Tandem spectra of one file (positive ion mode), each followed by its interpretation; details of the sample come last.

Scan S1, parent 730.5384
- 33-100%: 184.0738 [C5H15NO4P+]
- 8-33%: 730.5379 [C40H77NO8P+ precursor], 125.0013 [C2H6O4P+]
- 0-8%: 185.0763
Interpretation: PC 32:2, C40H76NO8P, [M+H]+; phosphatidylcholine by its class-specific fragments. Sum composition; the individual chains are not resolved. tR 13.3 min.

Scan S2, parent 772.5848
- 33-100%: 184.0740 [C5H15NO4P+], 772.5854 [C43H83NO8P+ precursor]
- 0-8%: 185.0769, 125.0006 [C2H6O4P+]
Interpretation: The ion is C43H83NO8P+. Class: Glycerophospholipids. Estimated probability 1.00. tR 10.9 min.

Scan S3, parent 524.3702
- 33-100%: 184.0746 [C5H15NO4P+], 524.3718 [C26H55NO7P+ precursor]
- 8-33%: 104.1071 [C5H14NO+], 337.2082, 522.3521, 478.3254, 521.3028, 125.0024, 319.1919, 522.3042
Interpretation: lysophosphatidylcholine; LPC 18:0; C26H54NO7P; [M+H]+. tR 10.1 min.

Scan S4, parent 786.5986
- 33-100%: 184.0748 [C5H15NO4P+]
- 8-33%: 786.5970 [C44H85NO8P+ precursor], 784.5879, 125.0023
- 0-8%: 166.0629 [C5H13NO3P+], 308.9854, 692.9923
Interpretation: phosphatidylcholine; PC 36:2; C44H84NO8P; [M+H]+. tR 7.1 min.

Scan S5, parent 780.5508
- 33-100%: 184.0739 [C5H15NO4P+]
- 8-33%: 780.5518 [C44H79NO8P+ precursor], 146.9824, 125.0002 [C2H6O4P+]
- 0-8%: 86.0972 [C5H12N+], 597.4851
Interpretation: C44H79NO8P+; most likely C44H78NO8P as [M+H]+. No structure assigned. Class: Glycerophospholipids. Estimated probability 0.98. tR 12.2 min.

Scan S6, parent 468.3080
- 33-100%: 468.3091 [C22H47NO7P+ precursor], 184.0742 [C5H15NO4P+], 104.1081 [C5H14NO+]
- 8-33%: 125.0003 [C2H6O4P+]
- 0-8%: 450.2989 [C22H45NO6P+ loss of H2O], 86.0972 [C5H12N+], 285.2405, 185.0766
Interpretation: LPC 14:0, C22H46NO7P, [M+H]+; lysophosphatidylcholine by its class-specific fragments. The spectrum gives chain length, not branching or attachment site. tR 7.6 min.

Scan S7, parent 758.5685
- 33-100%: 184.0739 [C5H15NO4P+]
- 8-33%: 758.5709 [C42H81NO8P+ precursor], 185.0779
- 0-8%: 575.2971, 609.8228, 475.0607, 444.7562, 149.1013, 131.0849, 481.0488
Interpretation: Lipid: PC 34:2 (C42H80NO8P, [M+H]+). tR 7.3 min.

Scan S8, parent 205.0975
- 33-100%: 188.0718 [C11H10NO2+ loss of NH3], 146.0605 [C9H8NO+ loss of C2H5NO]
- 8-33%: 144.0814 [C10H10N+ loss of CH3NO2], 118.0662 [C8H8N+ loss of C3H5NO2], 159.0939
- 0-8%: 189.0742, 205.0970 [C11H13N2O2+ precursor]
Interpretation: C11H12N2O2, seen as [M+H]+. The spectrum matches Tryptophan, NC(Cc1c[nH]c2ccccc12)C(=O)O (MSI level 2). The spectrum does not separate it from O=C(O)CNCc1c[nH]c2ccccc12. (Indoles and derivatives). tR 2.8 min.

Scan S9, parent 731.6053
- 33-100%: 184.0736 [C5H15NO4P+]
- 8-33%: 337.2753 [C21H37O3+]
- 0-8%: 185.0786, 125.0013 [C2H6O4P+], 338.2791, 589.5176, 731.6063 [C41H84N2O6P+ precursor]
Interpretation: sphingomyelin; SM 36:1;O2; C41H83N2O6P; [M+H]+. Sum composition; the individual chains are not resolved. tR 12.5 min.

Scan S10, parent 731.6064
- 33-100%: 184.0740 [C5H15NO4P+]
- 8-33%: 731.6057 [C41H84N2O6P+ precursor]
- 0-8%: 185.0769, 125.0000 [C2H6O4P+]
Interpretation: SM 36:1;O2, C41H83N2O6P, [M+H]+; sphingomyelin by its class-specific fragments. tR 12.1 min.

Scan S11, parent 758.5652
- 33-100%: 184.0757 [C12H10NO+], 758.5569, 201.1210, 229.1277
- 8-33%: 185.0779, 86.0983, 709.6107, 735.4008, 756.3599, 454.2993
Interpretation: Lipid: PC 34:2 (C42H80NO8P, [M+H]+). tR 6.3 min.

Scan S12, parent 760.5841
- 33-100%: 184.0737 [C5H15NO4P+]
- 8-33%: 760.5834 [C42H83NO8P+ precursor], 758.5676
- 0-8%: 125.0002 [C2H6O4P+], 185.0772
Interpretation: phosphatidylcholine; PC 34:1; C42H82NO8P; [M+H]+. tR 11.5 min.

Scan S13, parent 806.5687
- 33-100%: 184.0743 [C5H15NO4P+]
- 8-33%: 806.5699 [C46H81NO8P+ precursor]
- 0-8%: 125.0007 [C2H6O4P+], 185.0781
Interpretation: C46H81NO8P+; most likely C46H80NO8P as [M+H]+. No structure assigned. Class: Glycerophospholipids. Estimated probability 0.92. tR 13.3 min.

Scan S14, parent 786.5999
- 33-100%: 184.0738 [C5H15NO4P+]
- 8-33%: 784.5878, 786.6005 [C44H85NO8P+ precursor]
- 0-8%: 125.0004 [C2H6O4P+], 185.0766
Interpretation: [M+H]+ of PC 36:2, C44H84NO8P (rule-based lipid annotation). tR 8.8 min.

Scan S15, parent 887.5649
- 33-100%: 627.5349 [C41H71O4+], 628.5377
- 8-33%: 341.3051 [C21H41O3+], 629.5408
- 0-8%: 342.3065, 85.1024 [C6H13+], 625.5177 [C34H74O7P+], 119.0867 [C9H11+]
Interpretation: C47H84O13P+; most likely C47H83O13P as [M+H]+. No structure assigned. Class: Glycerophospholipids. Estimated probability 0.97. tR 13.2 min.

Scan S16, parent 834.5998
- 33-100%: 184.0741 [C5H15NO4P+]
- 8-33%: 834.5974 [C48H85NO8P+ precursor], 832.5812
- 0-8%: 125.0001 [C2H6O4P+], 185.0767
Interpretation: Lipid PC 40:6 (C48H84NO8P, [M+H]+); chains and positions are not fixed. Estimated probability 0.98. tR 12.1 min.

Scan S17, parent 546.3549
- 33-100%: 184.0740 [C5H15NO4P+], 546.3557 [C28H53NO7P+ precursor]
- 0-8%: 185.0771, 125.0004 [C2H6O4P+], 544.3381
Interpretation: Level 3: LPC 20:3 | C28H52NO7P | [M+H]+. tR 8.3 min.

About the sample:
Organism or sample type: Mus musculus
Mass spectrometer: maXis 4G
Setting: specific-pathogen-free
Extract: methanol
Dose: undiluted
Material: peripheral blood plasma
Data set: GF vs SPF murine portal peripheral blood
Repository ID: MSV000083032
